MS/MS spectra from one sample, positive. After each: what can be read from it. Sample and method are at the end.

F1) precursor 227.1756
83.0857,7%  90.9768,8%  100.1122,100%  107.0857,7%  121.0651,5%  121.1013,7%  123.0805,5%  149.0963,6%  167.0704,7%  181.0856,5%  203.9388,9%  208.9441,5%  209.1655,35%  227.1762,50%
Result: The ion is C12H23N2O2+. Elutes at 14.2 min.
Peaks: 227.1762 precursor; 209.1655 C12H21N2O+ loss of H2O; 149.0963 C10H13O+ loss of C2H10N2O; 123.0805 C8H11O+ loss of C4H12N2O; 121.1013 C9H13+ loss of C3H10N2O2; 121.0651 C8H9O+ loss of C4H14N2O; 107.0857 C8H11+ loss of C4H12N2O2; 100.1122 C6H14N+ loss of C6H9NO2; 83.0857 C6H11+ loss of C6H12N2O2

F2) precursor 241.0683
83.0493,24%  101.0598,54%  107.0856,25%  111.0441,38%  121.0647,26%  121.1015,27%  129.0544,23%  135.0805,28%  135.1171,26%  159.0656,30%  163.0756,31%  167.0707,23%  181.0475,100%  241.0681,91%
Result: Likely formula C9H14O6 ([M+Na]+, ion C9H14NaO6+). Elutes at 14.4 min.
Peaks: 241.0681 precursor; 181.0475 C7H10NaO4+ loss of C2H4O2; 167.0707 C9H11O3+ loss of H3NaO3; 159.0656 C7H11O4+ loss of C2H3NaO2; 129.0544 C6H9O3+ loss of C3H5NaO3; 121.0647 C8H9O+ loss of CH5NaO5; 111.0441 C6H7O2+ loss of C3H7NaO4; 101.0598 C5H9O2+ loss of C4H5NaO4; 83.0493 C5H7O+ loss of C4H7NaO5
Structure candidates for C9H14O6 [M+Na]+, most likely first: triacetin, CC(=O)OCC(COC(C)=O)OC(C)=O: 0.16; something else: 0.84

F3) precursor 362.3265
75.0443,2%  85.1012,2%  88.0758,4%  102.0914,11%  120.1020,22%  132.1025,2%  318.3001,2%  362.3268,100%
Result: The ion is C20H44NO4+. Elutes at 13.9 min.
Peaks: 362.3268 precursor; 318.3001 C18H40NO3+ loss of C2H4O; 132.1025 C6H14NO2+; 120.1020 C5H14NO2+; 102.0914 C5H12NO+; 88.0758 C4H10NO+; 85.1012 C6H13+; 75.0443 C3H7O2+

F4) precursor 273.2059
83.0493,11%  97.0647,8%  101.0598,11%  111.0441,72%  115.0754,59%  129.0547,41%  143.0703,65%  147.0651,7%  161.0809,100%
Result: Likely formula C15H28O4 ([M+H]+, ion C15H29O4+). Class: Fatty Acyls. Elutes at 14.0 min.
Peaks: 161.0809 C7H13O4+ loss of C8H16; 147.0651 C6H11O4+ loss of C9H18; 143.0703 C7H11O3+ loss of C8H18O; 129.0547 C6H9O3+ loss of C9H20O; 115.0754 C6H11O2+ loss of C9H18O2; 111.0441 C6H7O2+ loss of C9H22O2; 101.0598 C5H9O2+ loss of C10H20O2; 97.0647 C6H9O+ loss of C9H20O3; 83.0493 C5H7O+ loss of C10H22O3

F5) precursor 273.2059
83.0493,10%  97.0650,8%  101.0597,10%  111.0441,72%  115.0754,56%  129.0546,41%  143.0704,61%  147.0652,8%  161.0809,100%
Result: Likely formula C15H28O4 ([M+H]+, ion C15H29O4+). Class: Fatty Acyls. Elutes at 14.3 min.
Peaks: 161.0809 C7H13O4+ loss of C8H16; 147.0652 C6H11O4+ loss of C9H18; 143.0704 C7H11O3+ loss of C8H18O; 129.0546 C6H9O3+ loss of C9H20O; 115.0754 C6H11O2+ loss of C9H18O2; 111.0441 C6H7O2+ loss of C9H22O2; 101.0597 C5H9O2+ loss of C10H20O2; 97.0650 C6H9O+ loss of C9H20O3; 83.0493 C5H7O+ loss of C10H22O3

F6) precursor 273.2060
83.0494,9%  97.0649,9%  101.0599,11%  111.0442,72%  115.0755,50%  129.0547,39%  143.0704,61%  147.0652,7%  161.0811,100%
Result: Likely formula C15H28O4 ([M+H]+, ion C15H29O4+). Class: Fatty Acyls. Elutes at 14.1 min.
Peaks: 161.0811 C7H13O4+ loss of C8H16; 147.0652 C6H11O4+ loss of C9H18; 143.0704 C7H11O3+ loss of C8H18O; 129.0547 C6H9O3+ loss of C9H20O; 115.0755 C6H11O2+ loss of C9H18O2; 111.0442 C6H7O2+ loss of C9H22O2; 101.0599 C5H9O2+ loss of C10H20O2; 97.0649 C6H9O+ loss of C9H20O3; 83.0494 C5H7O+ loss of C10H22O3

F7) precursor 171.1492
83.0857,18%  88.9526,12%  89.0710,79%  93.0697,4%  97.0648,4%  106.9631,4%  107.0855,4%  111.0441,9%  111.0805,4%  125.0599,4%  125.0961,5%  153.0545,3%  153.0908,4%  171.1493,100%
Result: Likely formula C9H18N2O ([M+H]+, ion C9H19N2O+). Elutes at 14.5 min.
Peaks: 171.1493 precursor; 125.0961 C8H13O+ loss of CH6N2; 111.0805 C7H11O+ loss of C2H8N2; 107.0855 C8H11+ loss of CH8N2O; 97.0648 C6H9O+ loss of C3H10N2; 93.0697 C7H9+ loss of C2H10N2O; 89.0710 C3H9N2O+ loss of C6H10; 83.0857 C6H11+ loss of C3H8N2O

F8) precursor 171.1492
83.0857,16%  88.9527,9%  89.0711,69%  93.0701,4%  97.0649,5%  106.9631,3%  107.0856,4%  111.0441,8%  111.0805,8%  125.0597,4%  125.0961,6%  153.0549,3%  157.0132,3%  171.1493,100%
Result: Likely formula C9H18N2O ([M+H]+, ion C9H19N2O+). Elutes at 13.9 min.
Peaks: 171.1493 precursor; 125.0961 C8H13O+ loss of CH6N2; 111.0805 C7H11O+ loss of C2H8N2; 107.0856 C8H11+ loss of CH8N2O; 97.0649 C6H9O+ loss of C3H10N2; 93.0701 C7H9+ loss of C2H10N2O; 89.0711 C3H9N2O+ loss of C6H10; 83.0857 C6H11+ loss of C3H8N2O

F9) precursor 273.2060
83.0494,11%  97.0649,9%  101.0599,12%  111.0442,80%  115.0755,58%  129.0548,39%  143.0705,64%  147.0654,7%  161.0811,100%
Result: Likely formula C15H28O4 ([M+H]+, ion C15H29O4+). Class: Fatty Acyls. Elutes at 14.2 min.
Peaks: 161.0811 C7H13O4+ loss of C8H16; 147.0654 C6H11O4+ loss of C9H18; 143.0705 C7H11O3+ loss of C8H18O; 129.0548 C6H9O3+ loss of C9H20O; 115.0755 C6H11O2+ loss of C9H18O2; 111.0442 C6H7O2+ loss of C9H22O2; 101.0599 C5H9O2+ loss of C10H20O2; 97.0649 C6H9O+ loss of C9H20O3; 83.0494 C5H7O+ loss of C10H22O3

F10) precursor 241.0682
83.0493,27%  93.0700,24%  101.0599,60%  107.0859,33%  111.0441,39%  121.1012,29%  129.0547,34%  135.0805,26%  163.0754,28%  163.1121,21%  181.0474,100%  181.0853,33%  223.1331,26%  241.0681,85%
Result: Likely formula C9H14O6 ([M+Na]+, ion C9H14NaO6+). Elutes at 14.3 min.
Peaks: 241.0681 precursor; 181.0474 C7H10NaO4+ loss of C2H4O2; 129.0547 C6H9O3+ loss of C3H5NaO3; 111.0441 C6H7O2+ loss of C3H7NaO4; 101.0599 C5H9O2+ loss of C4H5NaO4; 93.0700 C7H9+ loss of C2H5NaO6; 83.0493 C5H7O+ loss of C4H7NaO5
Structure candidates for C9H14O6 [M+Na]+, most likely first: triacetin, CC(=O)OCC(COC(C)=O)OC(C)=O: 0.11; something else: 0.89

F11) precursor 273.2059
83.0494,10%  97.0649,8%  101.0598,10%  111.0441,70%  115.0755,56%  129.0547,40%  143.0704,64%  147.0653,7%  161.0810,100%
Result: Likely formula C15H28O4 ([M+H]+, ion C15H29O4+). Elutes at 14.0 min.
Peaks: 161.0810 C7H13O4+ loss of C8H16; 147.0653 C6H11O4+ loss of C9H18; 143.0704 C7H11O3+ loss of C8H18O; 129.0547 C6H9O3+ loss of C9H20O; 115.0755 C6H11O2+ loss of C9H18O2; 111.0441 C6H7O2+ loss of C9H22O2; 101.0598 C5H9O2+ loss of C10H20O2; 97.0649 C6H9O+ loss of C9H20O3; 83.0494 C5H7O+ loss of C10H22O3

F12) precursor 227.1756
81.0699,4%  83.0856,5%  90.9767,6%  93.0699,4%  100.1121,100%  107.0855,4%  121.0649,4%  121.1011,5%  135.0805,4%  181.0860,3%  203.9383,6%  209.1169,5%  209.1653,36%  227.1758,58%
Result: The ion is C12H23N2O2+. Elutes at 14.4 min.
Peaks: 227.1758 precursor; 209.1653 C12H21N2O+ loss of H2O; 121.1011 C9H13+ loss of C3H10N2O2; 107.0855 C8H11+ loss of C4H12N2O2; 100.1121 C6H14N+ loss of C6H9NO2; 93.0699 C7H9+ loss of C5H14N2O2; 83.0856 C6H11+ loss of C6H12N2O2

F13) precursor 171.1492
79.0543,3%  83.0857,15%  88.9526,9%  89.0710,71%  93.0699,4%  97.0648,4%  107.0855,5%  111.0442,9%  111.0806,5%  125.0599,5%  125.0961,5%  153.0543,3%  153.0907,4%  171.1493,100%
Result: Likely formula C9H18N2O ([M+H]+, ion C9H19N2O+). Elutes at 14.3 min.
Peaks: 171.1493 precursor; 125.0961 C8H13O+ loss of CH6N2; 111.0806 C7H11O+ loss of C2H8N2; 107.0855 C8H11+ loss of CH8N2O; 97.0648 C6H9O+ loss of C3H10N2; 93.0699 C7H9+ loss of C2H10N2O; 89.0710 C3H9N2O+ loss of C6H10; 83.0857 C6H11+ loss of C3H8N2O; 79.0543 C6H7+ loss of C3H12N2O

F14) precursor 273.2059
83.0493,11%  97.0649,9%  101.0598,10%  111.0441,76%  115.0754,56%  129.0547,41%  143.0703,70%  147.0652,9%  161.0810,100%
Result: Likely formula C15H28O4 ([M+H]+, ion C15H29O4+). Class: Fatty Acyls. Elutes at 13.9 min.
Peaks: 161.0810 C7H13O4+ loss of C8H16; 147.0652 C6H11O4+ loss of C9H18; 143.0703 C7H11O3+ loss of C8H18O; 129.0547 C6H9O3+ loss of C9H20O; 115.0754 C6H11O2+ loss of C9H18O2; 111.0441 C6H7O2+ loss of C9H22O2; 101.0598 C5H9O2+ loss of C10H20O2; 97.0649 C6H9O+ loss of C9H20O3; 83.0493 C5H7O+ loss of C10H22O3

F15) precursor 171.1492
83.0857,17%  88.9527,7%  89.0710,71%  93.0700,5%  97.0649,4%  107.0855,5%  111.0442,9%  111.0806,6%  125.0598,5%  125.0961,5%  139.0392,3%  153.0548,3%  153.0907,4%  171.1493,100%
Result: Likely formula C9H18N2O ([M+H]+, ion C9H19N2O+). Elutes at 14.0 min.
Peaks: 171.1493 precursor; 125.0961 C8H13O+ loss of CH6N2; 111.0806 C7H11O+ loss of C2H8N2; 107.0855 C8H11+ loss of CH8N2O; 97.0649 C6H9O+ loss of C3H10N2; 93.0700 C7H9+ loss of C2H10N2O; 89.0710 C3H9N2O+ loss of C6H10; 83.0857 C6H11+ loss of C3H8N2O

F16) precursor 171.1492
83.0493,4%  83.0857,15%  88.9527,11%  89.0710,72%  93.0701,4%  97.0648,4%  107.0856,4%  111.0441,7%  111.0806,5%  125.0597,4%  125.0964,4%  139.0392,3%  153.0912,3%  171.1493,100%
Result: Likely formula C9H18N2O ([M+H]+, ion C9H19N2O+). Elutes at 14.4 min.
Peaks: 171.1493 precursor; 125.0964 C8H13O+ loss of CH6N2; 111.0806 C7H11O+ loss of C2H8N2; 107.0856 C8H11+ loss of CH8N2O; 97.0648 C6H9O+ loss of C3H10N2; 93.0701 C7H9+ loss of C2H10N2O; 89.0710 C3H9N2O+ loss of C6H10; 83.0857 C6H11+ loss of C3H8N2O; 83.0493 C5H7O+ loss of C4H12N2

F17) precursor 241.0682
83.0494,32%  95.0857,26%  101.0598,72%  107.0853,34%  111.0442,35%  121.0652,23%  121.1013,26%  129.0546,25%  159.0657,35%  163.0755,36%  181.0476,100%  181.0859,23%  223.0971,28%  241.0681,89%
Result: Likely formula C9H14O6 ([M+Na]+, ion C9H14NaO6+). Elutes at 14.1 min.
Peaks: 241.0681 precursor; 181.0476 C7H10NaO4+ loss of C2H4O2; 159.0657 C7H11O4+ loss of C2H3NaO2; 129.0546 C6H9O3+ loss of C3H5NaO3; 121.0652 C8H9O+ loss of CH5NaO5; 111.0442 C6H7O2+ loss of C3H7NaO4; 101.0598 C5H9O2+ loss of C4H5NaO4; 95.0857 C7H11+ loss of C2H3NaO6; 83.0494 C5H7O+ loss of C4H7NaO5
Structure candidates for C9H14O6 [M+Na]+, most likely first: triacetin, CC(=O)OCC(COC(C)=O)OC(C)=O: 0.16; something else: 0.84

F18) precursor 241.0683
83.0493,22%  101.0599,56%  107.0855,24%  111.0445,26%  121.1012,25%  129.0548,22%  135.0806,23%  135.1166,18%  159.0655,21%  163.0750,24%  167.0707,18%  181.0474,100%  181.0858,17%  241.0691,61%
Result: Likely formula C9H14O6 ([M+Na]+, ion C9H14NaO6+). Elutes at 14.2 min.
Peaks: 241.0691 precursor; 181.0474 C7H10NaO4+ loss of C2H4O2; 167.0707 C9H11O3+ loss of H3NaO3; 159.0655 C7H11O4+ loss of C2H3NaO2; 129.0548 C6H9O3+ loss of C3H5NaO3; 111.0445 C6H7O2+ loss of C3H7NaO4; 101.0599 C5H9O2+ loss of C4H5NaO4; 83.0493 C5H7O+ loss of C4H7NaO5

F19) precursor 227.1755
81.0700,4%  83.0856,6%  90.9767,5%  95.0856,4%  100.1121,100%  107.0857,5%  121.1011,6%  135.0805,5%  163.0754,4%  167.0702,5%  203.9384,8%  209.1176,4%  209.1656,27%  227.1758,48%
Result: The ion is C12H23N2O2+. Elutes at 13.9 min.
Peaks: 227.1758 precursor; 209.1656 C12H21N2O+ loss of H2O; 135.0805 C9H11O+ loss of C3H12N2O; 121.1011 C9H13+ loss of C3H10N2O2; 107.0857 C8H11+ loss of C4H12N2O2; 100.1121 C6H14N+ loss of C6H9NO2; 95.0856 C7H11+ loss of C5H12N2O2; 83.0856 C6H11+ loss of C6H12N2O2

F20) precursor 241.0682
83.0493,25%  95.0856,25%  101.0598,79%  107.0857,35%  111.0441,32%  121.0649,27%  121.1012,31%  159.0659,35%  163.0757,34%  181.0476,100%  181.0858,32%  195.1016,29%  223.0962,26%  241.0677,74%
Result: Likely formula C9H14O6 ([M+Na]+, ion C9H14NaO6+). Elutes at 13.9 min.
Peaks: 241.0677 precursor; 181.0476 C7H10NaO4+ loss of C2H4O2; 159.0659 C7H11O4+ loss of C2H3NaO2; 121.0649 C8H9O+ loss of CH5NaO5; 111.0441 C6H7O2+ loss of C3H7NaO4; 101.0598 C5H9O2+ loss of C4H5NaO4; 95.0856 C7H11+ loss of C2H3NaO6; 83.0493 C5H7O+ loss of C4H7NaO5
Structure candidates for C9H14O6 [M+Na]+, most likely first: triacetin, CC(=O)OCC(COC(C)=O)OC(C)=O: 0.16; something else: 0.84

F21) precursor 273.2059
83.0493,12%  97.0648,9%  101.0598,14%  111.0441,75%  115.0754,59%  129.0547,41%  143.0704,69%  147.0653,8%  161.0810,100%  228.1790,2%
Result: Likely formula C15H28O4 ([M+H]+, ion C15H29O4+). Class: Fatty Acyls. Elutes at 14.4 min.
Peaks: 161.0810 C7H13O4+ loss of C8H16; 147.0653 C6H11O4+ loss of C9H18; 143.0704 C7H11O3+ loss of C8H18O; 129.0547 C6H9O3+ loss of C9H20O; 115.0754 C6H11O2+ loss of C9H18O2; 111.0441 C6H7O2+ loss of C9H22O2; 101.0598 C5H9O2+ loss of C10H20O2; 97.0648 C6H9O+ loss of C9H20O3; 83.0493 C5H7O+ loss of C10H22O3

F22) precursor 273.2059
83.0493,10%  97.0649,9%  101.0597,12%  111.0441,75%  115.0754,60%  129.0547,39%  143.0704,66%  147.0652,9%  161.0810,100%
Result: Likely formula C15H28O4 ([M+H]+, ion C15H29O4+). Class: Fatty Acyls. Elutes at 14.6 min.
Peaks: 161.0810 C7H13O4+ loss of C8H16; 147.0652 C6H11O4+ loss of C9H18; 143.0704 C7H11O3+ loss of C8H18O; 129.0547 C6H9O3+ loss of C9H20O; 115.0754 C6H11O2+ loss of C9H18O2; 111.0441 C6H7O2+ loss of C9H22O2; 101.0597 C5H9O2+ loss of C10H20O2; 97.0649 C6H9O+ loss of C9H20O3; 83.0493 C5H7O+ loss of C10H22O3

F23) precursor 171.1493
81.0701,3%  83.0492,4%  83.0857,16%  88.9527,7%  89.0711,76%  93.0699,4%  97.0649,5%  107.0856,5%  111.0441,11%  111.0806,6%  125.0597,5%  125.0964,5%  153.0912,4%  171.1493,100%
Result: Likely formula C9H18N2O ([M+H]+, ion C9H19N2O+). Elutes at 14.2 min.
Peaks: 171.1493 precursor; 125.0964 C8H13O+ loss of CH6N2; 111.0806 C7H11O+ loss of C2H8N2; 107.0856 C8H11+ loss of CH8N2O; 97.0649 C6H9O+ loss of C3H10N2; 93.0699 C7H9+ loss of C2H10N2O; 89.0711 C3H9N2O+ loss of C6H10; 83.0857 C6H11+ loss of C3H8N2O; 83.0492 C5H7O+ loss of C4H12N2; 81.0701 C6H9+ loss of C3H10N2O

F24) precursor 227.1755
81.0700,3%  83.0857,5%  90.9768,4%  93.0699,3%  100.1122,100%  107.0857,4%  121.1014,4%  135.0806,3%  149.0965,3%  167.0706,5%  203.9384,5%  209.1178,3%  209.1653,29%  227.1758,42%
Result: The ion is C12H23N2O2+. Elutes at 14.0 min.
Peaks: 227.1758 precursor; 209.1653 C12H21N2O+ loss of H2O; 107.0857 C8H11+ loss of C4H12N2O2; 100.1122 C6H14N+ loss of C6H9NO2; 83.0857 C6H11+ loss of C6H12N2O2

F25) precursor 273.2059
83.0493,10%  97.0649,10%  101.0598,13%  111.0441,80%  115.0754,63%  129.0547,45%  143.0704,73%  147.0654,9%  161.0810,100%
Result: Likely formula C15H28O4 ([M+H]+, ion C15H29O4+). Elutes at 14.5 min.
Peaks: 161.0810 C7H13O4+ loss of C8H16; 147.0654 C6H11O4+ loss of C9H18; 143.0704 C7H11O3+ loss of C8H18O; 129.0547 C6H9O3+ loss of C9H20O; 115.0754 C6H11O2+ loss of C9H18O2; 111.0441 C6H7O2+ loss of C9H22O2; 101.0598 C5H9O2+ loss of C10H20O2; 97.0649 C6H9O+ loss of C9H20O3; 83.0493 C5H7O+ loss of C10H22O3

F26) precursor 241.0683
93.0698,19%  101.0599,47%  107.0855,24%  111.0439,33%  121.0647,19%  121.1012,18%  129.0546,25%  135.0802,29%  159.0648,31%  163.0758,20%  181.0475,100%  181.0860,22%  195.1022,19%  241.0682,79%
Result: Likely formula C9H14O6 ([M+Na]+, ion C9H14NaO6+). Elutes at 14.6 min.
Peaks: 241.0682 precursor; 181.0475 C7H10NaO4+ loss of C2H4O2; 159.0648 C7H11O4+ loss of C2H3NaO2; 129.0546 C6H9O3+ loss of C3H5NaO3; 121.0647 C8H9O+ loss of CH5NaO5; 111.0439 C6H7O2+ loss of C3H7NaO4; 101.0599 C5H9O2+ loss of C4H5NaO4; 93.0698 C7H9+ loss of C2H5NaO6
Structure candidates for C9H14O6 [M+Na]+, most likely first: triacetin, CC(=O)OCC(COC(C)=O)OC(C)=O: 0.11; something else: 0.89

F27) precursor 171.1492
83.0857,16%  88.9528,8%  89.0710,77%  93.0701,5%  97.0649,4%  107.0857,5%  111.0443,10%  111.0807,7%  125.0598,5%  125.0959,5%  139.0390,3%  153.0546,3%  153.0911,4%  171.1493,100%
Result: Likely formula C9H18N2O ([M+H]+, ion C9H19N2O+). Elutes at 14.0 min.
Peaks: 171.1493 precursor; 125.0959 C8H13O+ loss of CH6N2; 111.0807 C7H11O+ loss of C2H8N2; 107.0857 C8H11+ loss of CH8N2O; 97.0649 C6H9O+ loss of C3H10N2; 93.0701 C7H9+ loss of C2H10N2O; 89.0710 C3H9N2O+ loss of C6H10; 83.0857 C6H11+ loss of C3H8N2O

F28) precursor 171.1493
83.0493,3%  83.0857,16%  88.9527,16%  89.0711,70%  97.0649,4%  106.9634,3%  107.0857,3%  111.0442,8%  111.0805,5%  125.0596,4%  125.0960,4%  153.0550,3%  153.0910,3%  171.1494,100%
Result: Likely formula C9H18N2O ([M+H]+, ion C9H19N2O+). Elutes at 14.6 min.
Peaks: 171.1494 precursor; 125.0960 C8H13O+ loss of CH6N2; 111.0805 C7H11O+ loss of C2H8N2; 107.0857 C8H11+ loss of CH8N2O; 97.0649 C6H9O+ loss of C3H10N2; 89.0711 C3H9N2O+ loss of C6H10; 83.0857 C6H11+ loss of C3H8N2O; 83.0493 C5H7O+ loss of C4H12N2

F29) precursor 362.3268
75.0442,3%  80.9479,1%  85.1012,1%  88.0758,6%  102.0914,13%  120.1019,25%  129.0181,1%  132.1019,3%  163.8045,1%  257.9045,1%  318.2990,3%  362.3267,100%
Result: The ion is C20H44NO4+. Class: Organonitrogen compounds. Elutes at 14.5 min.
Peaks: 362.3267 precursor; 132.1019 C6H14NO2+; 120.1019 C5H14NO2+; 102.0914 C5H12NO+; 88.0758 C4H10NO+; 85.1012 C6H13+; 75.0442 C3H7O2+

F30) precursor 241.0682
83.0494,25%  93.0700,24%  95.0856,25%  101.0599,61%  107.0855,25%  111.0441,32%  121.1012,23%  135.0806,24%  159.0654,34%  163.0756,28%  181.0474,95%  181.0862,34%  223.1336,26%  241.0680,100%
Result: Likely formula C9H14O6 ([M+Na]+, ion C9H14NaO6+). Elutes at 14.5 min.
Peaks: 241.0680 precursor; 181.0474 C7H10NaO4+ loss of C2H4O2; 159.0654 C7H11O4+ loss of C2H3NaO2; 111.0441 C6H7O2+ loss of C3H7NaO4; 101.0599 C5H9O2+ loss of C4H5NaO4; 95.0856 C7H11+ loss of C2H3NaO6; 93.0700 C7H9+ loss of C2H5NaO6; 83.0494 C5H7O+ loss of C4H7NaO5
Structure candidates for C9H14O6 [M+Na]+, most likely first: triacetin, CC(=O)OCC(COC(C)=O)OC(C)=O: 0.16; something else: 0.84

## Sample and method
Source given for the study: environmental samples
Mass spectrometer: Q Exactive
Study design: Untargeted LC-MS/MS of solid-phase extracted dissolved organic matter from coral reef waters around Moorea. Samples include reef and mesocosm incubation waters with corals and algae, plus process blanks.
Extract: solid-phase extraction (PPL)
Setting: coral reef, Moorea
Material: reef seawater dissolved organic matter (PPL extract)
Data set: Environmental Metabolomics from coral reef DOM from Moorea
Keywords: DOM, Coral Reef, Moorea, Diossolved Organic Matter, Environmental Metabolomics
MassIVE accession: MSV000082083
